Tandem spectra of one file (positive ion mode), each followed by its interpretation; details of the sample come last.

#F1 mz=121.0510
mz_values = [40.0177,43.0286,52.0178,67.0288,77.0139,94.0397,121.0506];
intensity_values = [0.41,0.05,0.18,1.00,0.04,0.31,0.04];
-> Level 2: Purine | C5H4N4 | [M+H]+ | c1ncc2nc[nH]c2n1. Class: Organoheterocyclic compounds / Imidazopyrimidines. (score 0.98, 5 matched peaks). Retention time: 18.2 min.
Fragment ions: m/z 40.0177 C2H2N+; m/z 52.0178 C3H2N+; m/z 67.0288 C3H3N2+; m/z 94.0397 C4H4N3+; m/z 121.0506 C5H5N4+ precursor

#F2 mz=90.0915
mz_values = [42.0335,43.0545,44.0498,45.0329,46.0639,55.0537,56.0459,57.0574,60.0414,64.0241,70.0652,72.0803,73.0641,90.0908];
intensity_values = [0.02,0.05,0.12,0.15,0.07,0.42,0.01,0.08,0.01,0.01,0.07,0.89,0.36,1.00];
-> Composition C4H12NO+; not identified further. Retention time: 18.5 min.
Fragment ions: m/z 43.0545 C3H7+; m/z 44.0498 C2H6N+; m/z 45.0329 C2H5O+; m/z 55.0537 C4H7+; m/z 72.0803 C4H10N+; m/z 73.0641 C4H9O+; m/z 90.0908 C4H12NO+ precursor

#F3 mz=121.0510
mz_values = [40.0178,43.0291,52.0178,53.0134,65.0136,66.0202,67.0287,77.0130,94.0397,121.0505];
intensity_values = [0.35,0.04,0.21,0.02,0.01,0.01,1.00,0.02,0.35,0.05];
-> [M+H]+ of Purine (C5H4N4); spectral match. c1ncc2nc[nH]c2n1. Compound class: Organoheterocyclic compounds / Imidazopyrimidines. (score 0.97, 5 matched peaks). Retention time: 18.7 min.
Fragment ions: m/z 40.0178 C2H2N+; m/z 52.0178 C3H2N+; m/z 67.0287 C3H3N2+; m/z 94.0397 C4H4N3+; m/z 121.0505 C5H5N4+ precursor

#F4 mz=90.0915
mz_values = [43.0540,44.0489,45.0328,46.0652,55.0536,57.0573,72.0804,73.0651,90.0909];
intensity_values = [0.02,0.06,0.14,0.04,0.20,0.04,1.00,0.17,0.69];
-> Ion C4H12NO+, likely [M+H]+ of C4H11NO; structure open. Class: Organonitrogen compounds. Retention time: 18.4 min.
Candidates for C4H11NO [M+H]+, with the chance of each: Dimethylethanolamine, CN(C)CCO, p=0.40; 4-Amino-1-butanol, NCCCCO, p=0.09; 3-aminobutan-2-ol, CC(N)C(C)O, p=0.04; other, p=0.47
Fragment ions: m/z 44.0489 C2H6N+; m/z 45.0328 C2H5O+; m/z 46.0652 C2H8N+; m/z 55.0536 C4H7+; m/z 72.0804 C4H10N+; m/z 73.0651 C4H9O+; m/z 90.0909 C4H12NO+ precursor

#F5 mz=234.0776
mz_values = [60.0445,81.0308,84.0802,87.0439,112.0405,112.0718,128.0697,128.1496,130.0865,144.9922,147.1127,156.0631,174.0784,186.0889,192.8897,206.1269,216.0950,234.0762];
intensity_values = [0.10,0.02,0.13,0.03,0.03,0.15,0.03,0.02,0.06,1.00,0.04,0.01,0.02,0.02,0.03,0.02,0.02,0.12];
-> Ion C7H17NNaO4S+, likely [M+Na]+ of C7H17NO4S; structure open. Class: Organic sulfonic acids and derivatives. Retention time: 18.7 min.
Candidates for C7H17NO4S [M+Na]+, with the chance of each: C[N+](C)(CCO)CCCS(=O)(=O)[O-], p=0.62; other, p=0.38
Fragment ions: m/z 60.0445 C2H6NO+; m/z 84.0802 C5H10N+; m/z 130.0865 C6H12NO2+; m/z 144.9922 C3H6NaO3S+; m/z 234.0762 C7H17NNaO4S+ precursor

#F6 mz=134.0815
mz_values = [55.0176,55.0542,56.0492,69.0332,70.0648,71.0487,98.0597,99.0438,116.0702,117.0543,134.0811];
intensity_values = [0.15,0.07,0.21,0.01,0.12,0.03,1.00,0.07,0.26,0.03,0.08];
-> Ion C5H12NO3+, likely [M+H]+ of C5H11NO3; structure open. Retention time: 18.3 min.
Candidates for C5H11NO3 [M+H]+, with the chance of each: 5-amino-4-hydroxypentanoic acid, NCC(O)CCC(=O)O, p=0.09; 4-amino-5-hydroxypentanoic acid, NC(CO)CCC(=O)O, p=0.05; other, p=0.86
Fragment ions: m/z 55.0176 C3H3O+; m/z 55.0542 C4H7+; m/z 56.0492 C3H6N+; m/z 70.0648 C4H8N+; m/z 98.0597 C5H8NO+; m/z 99.0438 C5H7O2+; m/z 116.0702 C5H10NO2+; m/z 134.0811 C5H12NO3+ precursor

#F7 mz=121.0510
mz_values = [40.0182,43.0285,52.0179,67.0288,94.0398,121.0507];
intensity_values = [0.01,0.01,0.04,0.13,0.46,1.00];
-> Purine, C5H4N4, [M+H]+, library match (level 2). SMILES c1ncc2nc[nH]c2n1. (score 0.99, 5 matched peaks). Retention time: 18.2 min.
Fragment ions: m/z 40.0182 C2H2N+; m/z 52.0179 C3H2N+; m/z 67.0288 C3H3N2+; m/z 94.0398 C4H4N3+; m/z 121.0507 C5H5N4+ precursor

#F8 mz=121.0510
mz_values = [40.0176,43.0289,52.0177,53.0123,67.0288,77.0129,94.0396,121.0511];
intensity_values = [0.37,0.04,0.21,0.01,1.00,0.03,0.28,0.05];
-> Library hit: Purine; C5H4N4; [M+H]+; [nH]1cnc2cncnc12. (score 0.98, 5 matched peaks). Retention time: 18.3 min.
Fragment ions: m/z 40.0176 C2H2N+; m/z 52.0177 C3H2N+; m/z 67.0288 C3H3N2+; m/z 94.0396 C4H4N3+; m/z 121.0511 C5H5N4+ precursor

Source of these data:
Species: Mus musculus
Acquired on: Agilent 6545 series quadrupole
Preparation in this study: Feces extracted with methanol-water (3:1) with 13C/15N internal standards; ZIC-pHILIC HILIC LC, Agilent 6545 QTOF, positive mode, data-dependent MS/MS, m/z 85-1200.
Run details: strain: C57BL/6; time: day 5; mouse group: A; material: feces
Study: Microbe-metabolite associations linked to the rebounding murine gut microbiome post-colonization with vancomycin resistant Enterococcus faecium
